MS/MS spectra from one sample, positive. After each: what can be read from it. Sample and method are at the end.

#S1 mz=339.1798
71.085=9 C5H11+
83.085=11 C6H11+
95.085=4 C7H11+
97.101=31 C7H13+
109.100=6 C8H13+
111.080=7 C7H11O+
111.116=5 C8H15+
115.112=7 C7H15O+
123.116=4 C9H15+
137.132=9 C10H17+
159.029=5 C6H7O5+ loss of C12H20O
163.147=22 C12H19+ loss of C6H8O6
179.072=4
181.158=18 C12H21O+ loss of C6H6O5
195.029=15 C9H7O5+ loss of C9H20O
205.049=6
205.085=8 C12H13O3+ loss of C6H14O3
207.065=18 C11H11O4+ loss of C7H16O2
213.040=14
219.065=10
223.061=11
225.075=17 C11H13O5+ loss of C7H14O
229.087=5
233.080=40
237.076=6 C12H13O5+ loss of C6H14O
239.091=9 C12H15O5+ loss of C6H12O
239.142=5 C17H19O+ loss of CH8O5
247.097=5
251.091=33 C13H15O5+ loss of C5H12O
265.106=5 C14H17O5+ loss of C4H10O
267.139=5
275.165=7
285.149=8 C18H21O3+ loss of 3 H2O
303.159=42 C18H23O4+ loss of 2 H2O
321.170=53 C18H25O5+ loss of H2O
339.181=100 C18H27O6+ (precursor)
Call: Ion formula C18H27O6+; adduct and structure open. tR 576 s.

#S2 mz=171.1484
41.037=12
46.064=52
53.038=29 C4H5+ loss of C5H14N2O
55.053=74 C4H7+ loss of C5H12N2O
55.080=1
70.065=47 C4H8N+ loss of C5H11NO
71.899=18
72.043=100 C3H6NO+ loss of C6H13N
72.074=2
Call: Ion C9H19N2O+, likely [M+H]+ of C9H18N2O; structure open. tR 548 s.
Chance of each structure for C9H18N2O [M+H]+: 3-Cyclohexyl-1,1-dimethylurea, CN(C)C(=O)NC1CCCCC1, p=27% | none of these, p=73%

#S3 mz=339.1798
41.038=13 C3H5+
43.054=15 C3H7+
55.018=33 C3H3O+
55.054=100 C4H7+
57.070=18 C4H9+
67.053=4 C5H7+
69.070=35 C5H9+
71.012=5 C3H3O2+
71.084=3
79.054=6 C6H7+
81.070=14 C6H9+
83.086=28 C6H11+
85.064=6 C5H9O+
91.055=6 C7H7+
93.070=7 C7H9+
95.012=3
95.085=8 C7H11+
97.101=15 C7H13+
99.007=3
105.069=9 C8H9+
107.086=8 C8H11+
109.101=6 C8H13+
111.079=7 C7H11O+
111.116=4 C8H15+
115.054=3
119.086=3
121.101=3
123.008=17
125.094=3
129.069=3
131.086=4 C10H11+
135.045=3
145.065=7
149.060=5
173.060=3
201.090=3
Call: Ion C18H27O6+, likely [M+H]+ of C18H26O6; structure open. tR 571 s.

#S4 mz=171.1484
41.037=30
44.049=4
46.065=14 C2H8N+ loss of C7H11NO
55.054=100 C4H7+ loss of C5H12N2O
72.044=50 C3H6NO+ loss of C6H13N
92.997=37
93.023=3
Call: Ion C9H19N2O+, likely [M+H]+ of C9H18N2O; structure open. tR 546 s.
Chance of each structure for C9H18N2O [M+H]+: 3-Cyclohexyl-1,1-dimethylurea, CN(C)C(=O)NC1CCCCC1, p=27% | none of these, p=73%

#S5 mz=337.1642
55.054=9 C4H7+
81.069=9 C6H9+
95.085=10 C7H11+
97.100=5 C7H13+
109.065=7 C7H9O+
121.100=11 C9H13+
135.116=14 C10H15+
137.132=100 C10H17+
159.115=6
161.131=19 C12H17+ loss of C6H8O6
166.996=9
177.016=7
179.033=4 C9H7O4+ loss of C9H18O2
179.143=7 C12H19O+ loss of C6H6O5
185.058=4
189.054=6 C11H9O3+ loss of C7H16O3
193.050=5 C10H9O4+ loss of C8H16O2
195.029=11 C9H7O5+ loss of C9H18O
205.050=4 C11H9O4+ loss of C7H16O2
211.059=5 C10H11O5+ loss of C8H14O
213.038=4 C9H9O6+ loss of C9H16
225.075=7 C11H13O5+ loss of C7H12O
231.063=11
237.076=4
245.080=5
249.076=31 C13H13O5+ loss of C5H12O
257.154=4
259.131=4 C16H19O3+ loss of C2H6O3
263.093=9
267.087=34
277.107=5 C15H17O5+ loss of C3H8O
283.132=5 C18H19O3+ loss of 3 H2O
301.142=41 C18H21O4+ loss of 2 H2O
302.145=5
319.154=66 C18H23O5+ loss of H2O
337.164=50 C18H25O6+ (precursor)
Call: Ion C18H25O6+, likely [M+H]+ of C18H24O6; structure open. tR 560 s.

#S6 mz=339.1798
41.038=14 C3H5+
43.017=7 C2H3O+
43.054=17 C3H7+
55.018=47 C3H3O+
55.054=100 C4H7+
57.070=16 C4H9+
67.054=10 C5H7+
68.996=2
69.070=41 C5H9+
71.013=7 C3H3O2+
71.084=2
79.054=7 C6H7+
81.070=16 C6H9+
83.048=3
83.085=29 C6H11+
85.064=6 C5H9O+
91.054=5 C7H7+
93.070=10 C7H9+
95.085=10 C7H11+
97.028=3
97.064=5 C6H9O+
97.101=23 C7H13+
99.008=4 C4H3O3+
105.070=6 C8H9+
107.086=11 C8H11+
109.101=4 C8H13+
111.080=3
121.101=4
123.008=15
125.022=3
131.085=4
135.043=4
137.024=2
153.053=2
159.081=2
163.075=2
Call: Ion C18H27O6+, likely [M+H]+ of C18H26O6; structure open. tR 574 s.

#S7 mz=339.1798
57.069=8 C4H9+
69.069=8 C5H9+
71.086=4 C5H11+
83.084=11
85.066=6
97.101=6 C7H13+
109.101=19 C8H13+
111.080=5 C7H11O+
115.111=5 C7H15O+
137.133=6 C10H17+
159.029=4 C6H7O5+ loss of C12H20O
163.148=31 C12H19+ loss of C6H8O6
181.158=5 C12H21O+ loss of C6H6O5
185.043=6 C8H9O5+ loss of C10H18O
187.075=6
195.028=13 C9H7O5+ loss of C9H20O
195.065=4 C10H11O4+ loss of C8H16O2
205.049=5
207.065=30 C11H11O4+ loss of C7H16O2
209.046=4
211.055=4
213.039=15 C9H9O6+ loss of C9H18
215.068=7
219.065=8
223.061=7
225.075=20 C11H13O5+ loss of C7H14O
233.081=22
237.074=8 C12H13O5+ loss of C6H14O
251.091=23 C13H15O5+ loss of C5H12O
265.108=6
267.138=5 C18H19O2+ loss of H8O4
275.165=5
285.149=15 C18H21O3+ loss of 3 H2O
303.160=21
321.170=29 C18H25O5+ loss of H2O
339.180=100 C18H27O6+ (precursor)
Call: Ion formula C18H27O6+; adduct and structure open. tR 579 s.

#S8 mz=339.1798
55.054=3 C4H7+
57.070=4 C4H9+
81.070=5 C6H9+
83.085=12 C6H11+
95.085=5 C7H11+
97.101=17 C7H13+
109.101=4 C8H13+
111.116=5 C8H15+
121.102=3 C9H13+
137.132=5 C10H17+
159.029=5 C6H7O5+ loss of C12H20O
163.148=18 C12H19+ loss of C6H8O6
165.054=4 C9H9O3+ loss of C9H18O3
177.017=6 C9H5O4+ loss of C9H22O2
179.070=3 C10H11O3+ loss of C8H16O3
181.158=14 C12H21O+ loss of C6H6O5
191.069=4 C11H11O3+ loss of C7H16O3
195.029=11 C9H7O5+ loss of C9H20O
205.050=4
207.065=12 C11H11O4+ loss of C7H16O2
213.039=15 C9H9O6+ loss of C9H18
219.064=5
223.061=5
225.075=20 C11H13O5+ loss of C7H14O
233.081=25
237.075=8 C12H13O5+ loss of C6H14O
239.091=3 C12H15O5+ loss of C6H12O
247.096=8
251.091=28 C13H15O5+ loss of C5H12O
257.153=9 C17H21O2+ loss of CH6O4
261.148=3 C16H21O3+ loss of C2H6O3
265.106=10 C14H17O5+ loss of C4H10O
285.149=14 C18H21O3+ loss of 3 H2O
303.160=34
321.169=45 C18H25O5+ loss of H2O
339.181=100 C18H27O6+ (precursor)
Call: Ion formula C18H27O6+; adduct and structure open. tR 574 s.

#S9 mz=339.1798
55.054=7 C4H7+
57.070=10 C4H9+
71.085=4 C5H11+
83.085=12 C6H11+
97.101=16 C7H13+
111.118=4
113.095=4 C7H13O+
123.117=8 C9H15+
137.132=10 C10H17+
159.028=4 C6H7O5+ loss of C12H20O
163.148=24 C12H19+ loss of C6H8O6
177.018=5 C9H5O4+ loss of C9H22O2
179.070=4 C10H11O3+ loss of C8H16O3
181.159=13 C12H21O+ loss of C6H6O5
185.008=5 C7H5O6+ loss of C11H22
185.044=6 C8H9O5+ loss of C10H18O
195.028=18 C9H7O5+ loss of C9H20O
205.052=8
205.086=5 C12H13O3+ loss of C6H14O3
207.065=19 C11H11O4+ loss of C7H16O2
213.040=26
215.072=6
223.061=5
225.075=16 C11H13O5+ loss of C7H14O
229.089=4
233.081=24
237.075=7 C12H13O5+ loss of C6H14O
251.092=37
261.113=6
261.147=6 C16H21O3+ loss of C2H6O3
265.106=5 C14H17O5+ loss of C4H10O
267.134=4
285.147=6 C18H21O3+ loss of 3 H2O
303.160=43
321.170=52 C18H25O5+ loss of H2O
339.181=100 C18H27O6+ (precursor)
Call: Ion formula C18H27O6+; adduct and structure open. tR 571 s.

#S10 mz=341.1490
79.053=5 C6H7+
134.059=11 C8H8NO+
138.056=10
144.080=3
160.076=12 C10H10NO+ loss of C9H11NO3
162.017=3
170.095=4 C12H12N+ loss of C7H9NO4
182.080=3 C9H12NO3+ loss of C10H9NO
184.114=4
187.093=6
188.102=3
200.106=10 C13H14NO+ loss of C6H7NO3
201.115=38 C13H15NO+•
202.122=57 C13H16NO+ loss of C6H5NO3
229.134=9
236.105=3
239.111=3
240.103=51
253.131=5
264.101=11 C17H14NO2+ loss of C2H7NO2
266.084=2
267.145=6
278.117=12 C18H16NO2+ loss of CH5NO2
280.121=3
281.126=2
295.141=6
296.126=7
297.160=2
299.138=12 C17H19N2O3+ loss of C2H2O
310.282=2
323.138=67 C19H19N2O3+ loss of H2O
323.263=2
324.141=2
324.403=3
339.392=2
341.149=100 C19H21N2O4+ (precursor)
Call: Ion C19H21N2O4+, likely [M+H]+ of C19H20N2O4; structure open. tR 557 s.
Chance of each structure for C19H20N2O4 [M+H]+: CC(=O)C1=C(O)C2C3C(=O)c4c(N)cccc4CC3C(C)(C)N2C1=O (in silico), p=22% | none of these, p=78%

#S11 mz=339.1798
41.038=15 C3H5+
43.017=4
43.054=16 C3H7+
55.017=27 C3H3O+
55.054=100 C4H7+
57.070=16 C4H9+
67.054=7 C5H7+
69.034=6 C4H5O+
69.070=42 C5H9+
71.012=7 C3H3O2+
71.085=2
79.054=7 C6H7+
81.070=10 C6H9+
83.085=42 C6H11+
85.065=7 C5H9O+
91.054=7 C7H7+
93.070=16 C7H9+
95.014=2
95.085=10 C7H11+
97.065=2
97.101=28 C7H13+
99.007=10 C4H3O3+
107.085=13 C8H11+
111.045=2
111.080=6 C7H11O+
123.007=19
124.985=2
125.026=3
125.096=2
133.065=4 C9H9O+
133.101=3
135.043=4
139.003=6
139.074=2
173.058=6
197.095=2
Call: Ion C18H27O6+, likely [M+H]+ of C18H26O6; structure open. tR 577 s.

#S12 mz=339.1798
41.038=14 C3H5+
43.017=9 C2H3O+
43.053=18 C3H7+
55.018=51 C3H3O+
55.054=100 C4H7+
57.033=5 C3H5O+
57.070=27 C4H9+
67.054=8 C5H7+
69.070=42 C5H9+
71.012=4
79.055=12 C6H7+
81.070=12 C6H9+
83.086=47 C6H11+
93.069=5 C7H9+
95.085=16 C7H11+
97.064=5 C6H9O+
97.101=26 C7H13+
103.054=3
105.069=4 C8H9+
107.085=23 C8H11+
109.101=4
111.043=4 C6H7O2+
111.116=5 C8H15+
121.027=5
121.100=8 C9H13+
123.008=15
123.080=3
125.023=5 C6H5O3+
131.085=5 C10H11+
133.027=3
135.043=5 C8H7O2+
135.080=4 C9H11O+
141.070=3
146.038=3
161.059=4
163.077=5
Call: Ion C18H27O6+, likely [M+H]+ of C18H26O6; structure open. tR 576 s.

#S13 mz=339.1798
41.038=9 C3H5+
43.017=8 C2H3O+
43.054=21 C3H7+
55.018=47 C3H3O+
55.054=100 C4H7+
57.033=5 C3H5O+
57.070=16 C4H9+
67.054=11 C5H7+
69.032=3
69.069=45 C5H9+
71.013=7 C3H3O2+
71.085=13 C5H11+
79.054=7 C6H7+
81.070=14 C6H9+
83.049=3
83.085=33 C6H11+
85.064=6 C5H9O+
91.053=5 C7H7+
93.069=9 C7H9+
95.085=12 C7H11+
97.028=3
97.101=26 C7H13+
99.007=4
105.069=4 C8H9+
107.085=12 C8H11+
109.100=4 C8H13+
111.080=6 C7H11O+
115.055=4
117.069=3
121.102=4
123.007=12
131.085=3
133.065=3
135.043=5 C8H7O2+
135.116=3
159.081=4
Call: Ion C18H27O6+, likely [M+H]+ of C18H26O6; structure open. tR 573 s.

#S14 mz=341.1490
55.053=5
134.059=10 C8H8NO+
143.074=9
160.076=14 C10H10NO+ loss of C9H11NO3
160.111=7 C11H14N+ loss of C8H7NO4
160.176=3
170.095=4 C12H12N+ loss of C7H9NO4
180.029=2
180.080=3
183.084=3
184.113=6
198.090=7 C13H12NO+ loss of C6H9NO3
199.061=5
201.114=77 C13H15NO+•
202.123=78 C13H16NO+ loss of C6H5NO3
209.078=4
212.107=3 C14H14NO+ loss of C5H7NO3
229.130=9
240.103=19
257.129=2
264.098=10
271.141=5
280.117=4
281.090=6 C16H13N2O3+ loss of C3H8O
281.129=13 C17H17N2O2+ loss of C2H4O2
282.075=7 C16H12NO4+ loss of C3H9N
282.112=8 C17H16NO3+ loss of C2H5NO
295.143=9 C18H19N2O2+ loss of CH2O2
297.160=6 C18H21N2O2+ loss of CO2
305.129=3
306.036=3
306.109=5
313.154=7 C18H21N2O3+ loss of CO
323.137=59 C19H19N2O3+ loss of H2O
323.270=2
341.149=100 C19H21N2O4+ (precursor)
Call: Ion C19H21N2O4+, likely [M+H]+ of C19H20N2O4; structure open. tR 556 s.
Chance of each structure for C19H20N2O4 [M+H]+: CC(=O)C1=C(O)C2C3C(=O)c4c(N)cccc4CC3C(C)(C)N2C1=O (in silico), p=22% | none of these, p=78%

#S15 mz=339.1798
69.069=5 C5H9+
71.085=4 C5H11+
81.069=4 C6H9+
83.085=8 C6H11+
95.086=4 C7H11+
97.101=22 C7H13+
109.102=6 C8H13+
115.112=7 C7H15O+
137.132=8 C10H17+
159.029=7 C6H7O5+ loss of C12H20O
163.147=15 C12H19+ loss of C6H8O6
165.054=4 C9H9O3+ loss of C9H18O3
177.018=7 C9H5O4+ loss of C9H22O2
179.069=6 C10H11O3+ loss of C8H16O3
181.158=14 C12H21O+ loss of C6H6O5
185.044=5 C8H9O5+ loss of C10H18O
195.028=13 C9H7O5+ loss of C9H20O
195.064=4 C10H11O4+ loss of C8H16O2
205.049=6
207.065=17 C11H11O4+ loss of C7H16O2
213.039=18 C9H9O6+ loss of C9H18
215.069=4
219.066=4
223.061=4
225.076=17 C11H13O5+ loss of C7H14O
233.080=26
237.075=6 C12H13O5+ loss of C6H14O
239.091=4 C12H15O5+ loss of C6H12O
247.096=5
251.091=32 C13H15O5+ loss of C5H12O
257.153=9 C17H21O2+ loss of CH6O4
265.107=9 C14H17O5+ loss of C4H10O
285.148=7 C18H21O3+ loss of 3 H2O
303.159=34 C18H23O4+ loss of 2 H2O
321.170=45 C18H25O5+ loss of H2O
339.181=100 C18H27O6+ (precursor)
Call: Ion formula C18H27O6+; adduct and structure open. tR 572 s.

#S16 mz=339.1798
69.070=9 C5H9+
71.085=5 C5H11+
81.070=7 C6H9+
83.085=8 C6H11+
97.101=23 C7H13+
107.084=5 C8H11+
115.111=8 C7H15O+
123.007=4
137.132=11 C10H17+
159.028=5 C6H7O5+ loss of C12H20O
163.148=17 C12H19+ loss of C6H8O6
177.017=5 C9H5O4+ loss of C9H22O2
179.071=6
181.159=22 C12H21O+ loss of C6H6O5
185.044=4 C8H9O5+ loss of C10H18O
195.028=8 C9H7O5+ loss of C9H20O
201.091=4
207.065=29 C11H11O4+ loss of C7H16O2
213.039=18 C9H9O6+ loss of C9H18
219.063=9
219.102=5 C13H15O3+ loss of C5H12O3
223.060=6 C11H11O5+ loss of C7H16O
225.075=19 C11H13O5+ loss of C7H14O
229.083=6
233.080=26
237.075=8 C12H13O5+ loss of C6H14O
239.093=6
247.098=5
251.091=41 C13H15O5+ loss of C5H12O
257.153=8 C17H21O2+ loss of CH6O4
265.107=4 C14H17O5+ loss of C4H10O
275.163=5 C17H23O3+ loss of CH2O2 + H2O
285.147=13 C18H21O3+ loss of 3 H2O
303.159=33 C18H23O4+ loss of 2 H2O
321.169=53 C18H25O5+ loss of H2O
339.180=100 C18H27O6+ (precursor)
Call: Ion formula C18H27O6+; adduct and structure open. tR 577 s.

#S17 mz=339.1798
41.038=10 C3H5+
43.017=8 C2H3O+
43.054=20 C3H7+
55.018=27 C3H3O+
55.054=100 C4H7+
57.033=8 C3H5O+
57.069=17 C4H9+
67.053=6 C5H7+
69.070=27 C5H9+
71.011=4
73.048=4
81.070=18 C6H9+
83.012=4 C4H3O2+
83.085=33 C6H11+
93.069=13 C7H9+
95.087=10
97.100=23 C7H13+
99.007=3
107.085=10 C8H11+
109.102=6 C8H13+
115.051=4
117.068=3
121.101=3
123.008=7
123.042=3
129.067=3
149.059=3
161.061=4
163.075=6 C10H11O2+ loss of C8H16O4
175.106=3
177.020=3
177.054=4 C10H9O3+ loss of C8H18O3
187.073=5
201.126=4 C14H17O+ loss of C4H10O5
205.086=3
243.135=3
Call: Ion C18H27O6+, likely [M+H]+ of C18H26O6; structure open. tR 579 s.

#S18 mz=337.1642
57.070=8 C4H9+
95.085=15 C7H11+
119.085=8 C9H11+
123.117=8 C9H15+
135.117=39 C10H15+
137.132=100 C10H17+
141.018=10 C6H5O4+ loss of C12H20O2
151.148=9 C11H19+ loss of C7H6O6
159.029=22 C6H7O5+ loss of C12H18O
161.131=17 C12H17+ loss of C6H8O6
166.999=16
175.147=8 C13H19+ loss of C5H6O6
177.017=11 C9H5O4+ loss of C9H20O2
183.029=17 C8H7O5+ loss of C10H18O
185.005=8
187.075=8 C12H11O2+ loss of C6H14O4
195.028=20 C9H7O5+ loss of C9H18O
201.036=8
203.068=10
209.045=9 C10H9O5+ loss of C8H16O
213.039=29 C9H9O6+ loss of C9H16
231.064=26
233.079=11 C13H13O4+ loss of C5H12O2
235.060=8
245.078=8
249.078=26
251.091=10 C13H15O5+ loss of C5H10O
253.067=11
255.138=9 C17H19O2+ loss of CH6O4
265.119=8
267.085=36 C13H15O6+ loss of C5H10
281.138=8 C15H21O5+ loss of C3H4O
283.132=14 C18H19O3+ loss of 3 H2O
301.143=61 C18H21O4+ loss of 2 H2O
319.153=88 C18H23O5+ loss of H2O
337.164=51 C18H25O6+ (precursor)
Call: Ion C18H25O6+, likely [M+H]+ of C18H24O6; structure open. tR 564 s.

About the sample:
Organism: Aspergillus section Flavi
Instrument: Agilent Quadrupole Time-of-Flight LC/MS
Material: agar culture plugs
Extract: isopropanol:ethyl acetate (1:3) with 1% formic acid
Medium: Czapek yeast agar (CYA)
Time: 7 days
Study: Chemodiversity in Aspergillus section Flavi
